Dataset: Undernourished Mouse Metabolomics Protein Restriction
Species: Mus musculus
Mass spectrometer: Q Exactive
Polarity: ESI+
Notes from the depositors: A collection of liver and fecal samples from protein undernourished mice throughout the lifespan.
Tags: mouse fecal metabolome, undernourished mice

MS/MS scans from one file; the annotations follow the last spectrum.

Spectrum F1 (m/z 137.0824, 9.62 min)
#1 55.0294	35 C2H3N2+ loss of C4H6N2
#2 55.0420	6
#3 59.0606	13 C2H7N2+ loss of C4H2N2
#4 67.0292	3
#5 68.0496	3
#6 69.0449	21 C3H5N2+ loss of C3H4N2
#7 70.0651	4 C4H8N+ loss of C2HN3
#8 79.0290	14 C4H3N2+ loss of C2H6N2
#9 83.0604	12 C4H7N2+ loss of C2H2N2
#10 94.0652	4
#11 95.0604	17 C5H7N2+ loss of CH2N2
#12 96.0557	100 C4H6N3+ loss of C2H3N
#13 97.0635	16
#14 98.9155	3
#15 108.0555	7 C5H6N3+ loss of CH3N
#16 109.0759	5
#17 110.0714	24 C5H8N3+ loss of HCN
#18 110.0789	6
#19 119.1133	3
#20 120.0557	8 C6H6N3+ loss of NH3
#21 137.0821	86 C6H9N4+ (precursor)
Spectrum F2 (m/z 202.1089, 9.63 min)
#1 68.0496	3
#2 79.0291	10 C4H3N2+ loss of C6H9N3
#3 93.0449	13 C5H5N2+ loss of C5H7N3
#4 120.0558	21 C6H6N3+ loss of C4H6N2
#5 121.0637	7
#6 134.0712	7 C7H8N3+ loss of C3H4N2
#7 161.0823	100 C8H9N4+ loss of C2H3N
#8 162.0900	3
#9 179.0925	10
#10 202.1088	24 C10H12N5+ (precursor)
Spectrum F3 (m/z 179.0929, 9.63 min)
#1 56.0134	10 C2H2NO+ loss of C6H9N3
#2 56.0497	3
#3 68.0496	8 C4H6N+ loss of C4H5N3O
#4 69.0448	3
#5 83.0604	3
#6 95.0605	28 C5H7N2+ loss of C3H4N2O
#7 96.0556	5 C4H6N3+ loss of C4H5NO
#8 97.0399	11 C4H5N2O+ loss of C4H6N2
#9 97.0763	4 C5H9N2+ loss of C3H2N2O
#10 110.0716	6 C5H8N3+ loss of C3H3NO
#11 120.0557	6 C6H6N3+ loss of C2H5NO
#12 121.0762	3
#13 124.0870	3
#14 136.0873	6 C7H10N3+ loss of HNCO
#15 137.0823	100 C6H9N4+ loss of C2H2O
#16 138.1027	7
#17 161.0826	5 C8H9N4+ loss of H2O
#18 162.1024	5
#19 179.0929	27 C8H11N4O+ (precursor)

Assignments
F1 (137.0824): The ion is C6H9N4+.
F2 (202.1089): The ion is C10H12N5+. Confidence 0.99.
F3 (179.0929): The ion is C8H11N4O+. Likely class: Azoles.
